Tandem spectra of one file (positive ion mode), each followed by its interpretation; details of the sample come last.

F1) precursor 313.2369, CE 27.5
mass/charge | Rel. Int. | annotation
55.018 | 18 | C3H3O+
55.055 | 58 | C4H7+
57.070 | 4 | 
67.054 | 65 | C5H7+
69.070 | 53 | C5H9+
79.054 | 55 | C6H7+
81.033 | 4 | 
81.070 | 87 | C6H9+
83.049 | 6 | C5H7O+
83.085 | 37 | C6H11+
91.054 | 45 | C7H7+
93.070 | 100 | C7H9+
95.049 | 8 | C6H7O+
95.085 | 57 | C7H11+
97.064 | 13 | C6H9O+
105.070 | 47 | C8H9+
107.085 | 43 | C8H11+
109.064 | 5 | C7H9O+
109.101 | 17 | C8H13+
111.080 | 6 | C7H11O+
119.085 | 25 | C9H11+
121.101 | 28 | C9H13+
123.080 | 7 | C8H11O+
129.090 | 5 | C7H13O2+
131.085 | 8 | C10H11+
133.101 | 20 | C10H13+
135.117 | 23 | C10H15+
145.101 | 5 | C11H13+
147.117 | 16 | C11H15+
149.132 | 15 | C11H17+
151.112 | 4 | 
161.133 | 4 | C12H17+
165.127 | 6 | C11H17O+
166.131 | 4 | 
171.116 | 7 | C13H15+
277.215 | 42 | C18H29O2+
ID: The ion is C18H33O4+.

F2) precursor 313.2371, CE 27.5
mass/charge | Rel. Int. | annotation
53.002 | 4 | C3HO+
55.054 | 27 | C4H7+
56.965 | 4 | 
57.034 | 19 | C3H5O+
57.070 | 62 | C4H9+
67.054 | 33 | C5H7+
69.070 | 30 | C5H9+
71.049 | 6 | 
71.085 | 41 | C5H11+
79.054 | 17 | C6H7+
81.070 | 44 | C6H9+
83.085 | 18 | C6H11+
85.028 | 100 | C4H5O2+
85.101 | 16 | C6H13+
93.070 | 15 | 
95.049 | 5 | C6H7O+
95.085 | 36 | C7H11+
97.065 | 13 | C6H9O+
97.101 | 5 | C7H13+
97.909 | 3 | 
105.070 | 5 | 
107.085 | 5 | 
109.101 | 11 | C8H13+
119.085 | 5 | 
121.101 | 18 | 
135.117 | 4 | 
139.111 | 5 | C9H15O+
147.116 | 4 | 
157.122 | 27 | 
161.012 | 4 | 
161.132 | 4 | 
179.142 | 5 | 
197.153 | 4 | 
225.147 | 5 | 
295.227 | 28 | 
313.236 | 6 | C18H33O4+ (precursor)
ID: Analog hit: MG 14:0 | [M+H-H2O]+ | delta +27.9949 | +CO. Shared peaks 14, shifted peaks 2. Ion formula C18H33O4+. The scaffold is a hypothesis.

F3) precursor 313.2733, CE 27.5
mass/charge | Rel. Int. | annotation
55.054 | 16 | C4H7+
57.034 | 28 | C3H5O+
57.070 | 84 | C4H9+
67.054 | 20 | C5H7+
69.070 | 17 | C5H9+
71.085 | 44 | C5H11+
79.054 | 3 | 
81.070 | 19 | C6H9+
83.085 | 12 | C6H11+
85.101 | 25 | C6H13+
89.059 | 2 | 
95.085 | 28 | C7H11+
97.101 | 4 | C7H13+
100.016 | 2 | 
109.101 | 10 | C8H13+
111.080 | 2 | 
133.859 | 2 | 
205.766 | 2 | 
278.220 | 3 | 
313.273 | 100 | C19H37O3+ (precursor)
ID: The ion is C19H37O3+. Likely class: Glycerolipids.

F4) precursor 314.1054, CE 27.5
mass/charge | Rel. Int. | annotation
55.018 | 4 | 
70.065 | 7 | C4H8N+
79.054 | 9 | C6H7+
84.081 | 4 | 
86.096 | 4 | C5H12N+
88.039 | 3 | 
91.054 | 3 | 
103.054 | 11 | C8H7+
105.070 | 87 | C8H9+
110.071 | 4 | 
115.054 | 19 | C9H7+
118.041 | 8 | 
131.049 | 3 | 
133.065 | 82 | C9H9O+
143.060 | 5 | 
161.059 | 100 | C10H9O2+
193.086 | 37 | C11H13O3+
194.003 | 4 | 
209.027 | 9 | C10H9O3S+
ID: The ion is C14H20NO5S+.

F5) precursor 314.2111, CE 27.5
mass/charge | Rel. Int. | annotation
55.054 | 8 | C4H7+
56.965 | 6 | 
69.070 | 11 | C5H9+
72.044 | 6 | C3H6NO+
72.081 | 7 | C4H10N+
81.069 | 4 | C6H9+
82.065 | 3 | C5H8N+
83.085 | 7 | C6H11+
96.081 | 6 | C6H10N+
100.075 | 26 | C5H10NO+
116.986 | 12 | 
119.085 | 5 | C9H11+
134.996 | 13 | 
147.080 | 18 | C10H11O+
159.080 | 6 | C11H11O+
171.080 | 3 | C12H11O+
173.096 | 13 | C12H13O+
181.101 | 3 | C14H13+
183.080 | 6 | C13H11O+
183.117 | 7 | C14H15+
184.088 | 14 | C13H12O+•
185.096 | 9 | C13H13O+
187.111 | 7 | C13H15O+
197.096 | 6 | C14H13O+
198.104 | 7 | C14H14O+•
199.112 | 25 | C14H15O+
211.111 | 13 | C15H15O+
223.111 | 7 | 
225.164 | 6 | C17H21+
227.142 | 3 | C16H19O+
235.110 | 3 | 
241.158 | 15 | C17H21O+
253.158 | 34 | C18H21O+
271.168 | 14 | C18H23O2+
296.199 | 7 | C20H26NO+
314.211 | 100 | C20H28NO2+ (precursor)
ID: Tentative composition C20H28NO2+.

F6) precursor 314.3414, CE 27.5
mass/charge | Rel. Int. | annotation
53.002 | 1 | 
55.055 | 1 | C4H7+
56.965 | 1 | 
57.070 | 20 | C4H9+
58.065 | 2 | C3H8N+
62.060 | 5 | C2H8NO+
67.054 | 1 | C5H7+
69.070 | 1 | 
71.086 | 7 | C5H11+
72.081 | 1 | C4H10N+
79.054 | 1 | 
81.070 | 1 | 
85.101 | 1 | C6H13+
95.085 | 1 | C7H11+
100.076 | 1 | 
109.101 | 1 | 
116.986 | 1 | 
149.012 | 1 | 
156.175 | 3 | C10H22N+
167.021 | 1 | 
174.185 | 9 | C10H24NO+
184.206 | 3 | C12H26N+
202.216 | 8 | C12H28NO+
230.247 | 1 | 
296.296 | 1 | 
296.330 | 1 | C20H42N+
314.341 | 100 | C20H44NO+ (precursor)
ID: C20H44NO+; most likely C20H43NO as [M+H]+. No structure assigned. Likely class: Organonitrogen compounds.
Chance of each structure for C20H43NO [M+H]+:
0.44 2-[decyl(octyl)amino]ethanol, CCCCCCCCCCN(CCO)CCCCCCCC
0.56 not listed

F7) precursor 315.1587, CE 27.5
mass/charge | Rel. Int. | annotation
116.986 | 3 | 
175.111 | 5 | C12H15O+
188.083 | 5 | 
197.096 | 4 | 
201.091 | 13 | C13H13O2+
203.107 | 6 | C13H15O2+
211.112 | 4 | C15H15O+
216.077 | 6 | 
223.110 | 5 | 
225.091 | 8 | C15H13O2+
227.107 | 3 | 
227.143 | 4 | C16H19O+
231.101 | 100 | C14H15O3+
237.127 | 3 | 
239.106 | 8 | C16H15O2+
240.114 | 9 | 
254.130 | 4 | 
255.137 | 23 | C17H19O2+
257.116 | 16 | C16H17O3+
269.153 | 5 | C18H21O2+
282.124 | 4 | 
297.148 | 13 | C19H21O3+
315.158 | 21 | C19H23O4+ (precursor)
ID: The ion is C19H23O4+.

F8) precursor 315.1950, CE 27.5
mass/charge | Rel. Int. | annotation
55.054 | 3 | 
69.070 | 11 | C5H9+
91.054 | 14 | C7H7+
105.070 | 3 | 
107.049 | 4 | 
109.101 | 3 | 
117.069 | 4 | C9H9+
119.085 | 25 | C9H11+
121.064 | 3 | 
125.096 | 3 | 
128.062 | 3 | 
129.069 | 4 | C10H9+
132.057 | 13 | C9H8O+•
145.065 | 7 | C10H9O+
147.080 | 100 | C10H11O+
149.096 | 3 | 
158.072 | 3 | 
159.080 | 6 | C11H11O+
161.096 | 4 | 
163.075 | 2 | 
171.080 | 4 | 
173.096 | 7 | C12H13O+
184.088 | 4 | 
185.096 | 6 | C13H13O+
187.111 | 2 | 
197.096 | 2 | 
198.103 | 2 | 
199.111 | 11 | C14H15O+
201.127 | 2 | 
211.111 | 2 | 
213.127 | 5 | C15H17O+
225.127 | 2 | 
227.143 | 2 | 
241.158 | 4 | 
279.174 | 4 | C20H23O+
297.184 | 6 | C20H25O2+
ID: The ion is C20H27O3+.

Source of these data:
Organism listed for the study: Manihot esculenta
MS platform: Q Exactive
Data set: Reference metabolome of Manihot esculenta, several tissues, redundant spectra removed
